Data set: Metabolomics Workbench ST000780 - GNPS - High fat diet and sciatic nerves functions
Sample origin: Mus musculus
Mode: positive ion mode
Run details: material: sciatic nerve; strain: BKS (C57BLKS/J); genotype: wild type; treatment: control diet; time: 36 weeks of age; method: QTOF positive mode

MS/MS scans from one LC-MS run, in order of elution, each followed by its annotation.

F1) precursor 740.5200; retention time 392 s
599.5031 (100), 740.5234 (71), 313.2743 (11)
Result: The ion is C41H75NO8P+. Class: Glycerophospholipids.
Peak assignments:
- 313.2743 = C19H37O3+
- 599.5031 = C39H67O4+ loss of C2H8NO4P
- 740.5234 = C41H75NO8P+ (precursor)

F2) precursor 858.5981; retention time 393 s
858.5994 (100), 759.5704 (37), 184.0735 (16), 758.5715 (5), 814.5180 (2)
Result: Likely formula C50H84NO8P ([M+H]+, ion C50H85NO8P+). Class: Glycerophospholipids.
Peak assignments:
- 184.0735 = C5H15NO4P+
- 759.5704 = C46H80O6P+ loss of C4H5NO2
- 858.5994 = C50H85NO8P+ (precursor)

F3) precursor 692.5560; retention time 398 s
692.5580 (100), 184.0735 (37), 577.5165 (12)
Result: [M+H]+ of PC O-30:0, C38H78NO7P (rule-based lipid annotation). Only the total of carbons and double bonds is known.
Peak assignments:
- 184.0735 = C5H15NO4P+
- 577.5165 = C37H69O4+ loss of CH10NO3P
- 692.5580 = C38H79NO7P+ (precursor)

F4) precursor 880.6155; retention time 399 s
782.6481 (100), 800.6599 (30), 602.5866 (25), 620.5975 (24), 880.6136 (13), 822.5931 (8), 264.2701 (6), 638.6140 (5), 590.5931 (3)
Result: Likely formula C46H89NO12S ([M+H]+, ion C46H90NO12S+). Class: Sphingolipids.
Peak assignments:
- 264.2701 = C18H34N+
- 602.5866 = C40H76NO2+
- 620.5975 = C40H78NO3+
- 782.6481 = C46H88NO8+ loss of H2O4S
- 800.6599 = C46H90NO9+ loss of SO3
- 880.6136 = C46H90NO12S+ (precursor)

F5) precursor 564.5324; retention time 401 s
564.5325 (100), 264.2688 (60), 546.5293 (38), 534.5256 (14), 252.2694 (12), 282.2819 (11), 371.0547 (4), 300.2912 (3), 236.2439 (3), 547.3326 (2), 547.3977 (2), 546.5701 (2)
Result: [M+H]+ of Cer 18:1;O2/18:1, C36H69NO3 (rule-based lipid annotation).
Peak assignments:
- 252.2694 = C17H34N+
- 264.2688 = C18H34N+
- 300.2912 = C18H38NO2+
- 534.5256 = C35H68NO2+ loss of CH2O
- 564.5325 = C36H70NO3+ (precursor)

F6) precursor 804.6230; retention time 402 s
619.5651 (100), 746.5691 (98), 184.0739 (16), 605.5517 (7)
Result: Unassigned.

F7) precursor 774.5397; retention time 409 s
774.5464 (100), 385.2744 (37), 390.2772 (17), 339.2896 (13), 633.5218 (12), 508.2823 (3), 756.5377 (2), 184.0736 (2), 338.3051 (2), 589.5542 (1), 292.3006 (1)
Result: The ion is C45H77NO7P+. Class: Glycerophospholipids.
Peak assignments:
- 184.0736 = C5H15NO4P+
- 338.3051 = C21H40NO2+
- 339.2896 = C21H39O3+
- 508.2823 = C27H43NO6P+
- 756.5377 = C45H75NO6P+ loss of H2O
- 774.5464 = C45H77NO7P+ (precursor)

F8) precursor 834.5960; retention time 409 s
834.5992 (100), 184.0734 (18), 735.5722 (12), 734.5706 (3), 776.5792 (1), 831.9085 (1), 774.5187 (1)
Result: phosphatidylcholine; PC 40:6; C48H84NO8P; [M+H]+. Only the total of carbons and double bonds is known.
Peak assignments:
- 184.0734 = C5H15NO4P+
- 834.5992 = C48H85NO8P+ (precursor)

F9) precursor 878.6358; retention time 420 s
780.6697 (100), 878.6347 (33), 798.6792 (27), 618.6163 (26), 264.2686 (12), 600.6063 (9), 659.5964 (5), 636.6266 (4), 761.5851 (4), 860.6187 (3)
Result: Likely formula C47H91NO11S ([M+H]+, ion C47H92NO11S+). Class: Sphingolipids.
Peak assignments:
- 264.2686 = C18H34N+
- 600.6063 = C41H78NO+
- 618.6163 = C41H80NO2+
- 659.5964 = C43H79O4+
- 780.6697 = C47H90NO7+ loss of H2O4S
- 798.6792 = C47H92NO8+ loss of SO3
- 878.6347 = C47H92NO11S+ (precursor)

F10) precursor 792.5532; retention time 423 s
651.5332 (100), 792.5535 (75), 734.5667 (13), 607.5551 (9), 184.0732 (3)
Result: Lipid: PE 40:6 (C45H78NO8P, [M+H]+).

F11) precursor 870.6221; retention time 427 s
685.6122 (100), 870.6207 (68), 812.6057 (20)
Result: Fragments are those of a phosphatidylserine. Mass fits PS 42:3, C48H88NO10P, as [M+H]+.
Peak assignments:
- 685.6122 = C45H81O4+ loss of C3H8NO6P
- 870.6207 = C48H89NO10P+ (precursor)

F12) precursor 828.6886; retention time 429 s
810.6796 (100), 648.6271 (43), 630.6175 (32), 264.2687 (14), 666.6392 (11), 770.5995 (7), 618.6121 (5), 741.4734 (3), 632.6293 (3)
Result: The ion is C48H94NO9+. Class: Sphingolipids.
Peak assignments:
- 264.2687 = C18H34N+
- 630.6175 = C42H80NO2+ loss of C6H14O7
- 648.6271 = C42H82NO3+ loss of C6H12O6
- 666.6392 = C42H84NO4+ loss of C6H10O5
- 810.6796 = C48H92NO8+ loss of H2O
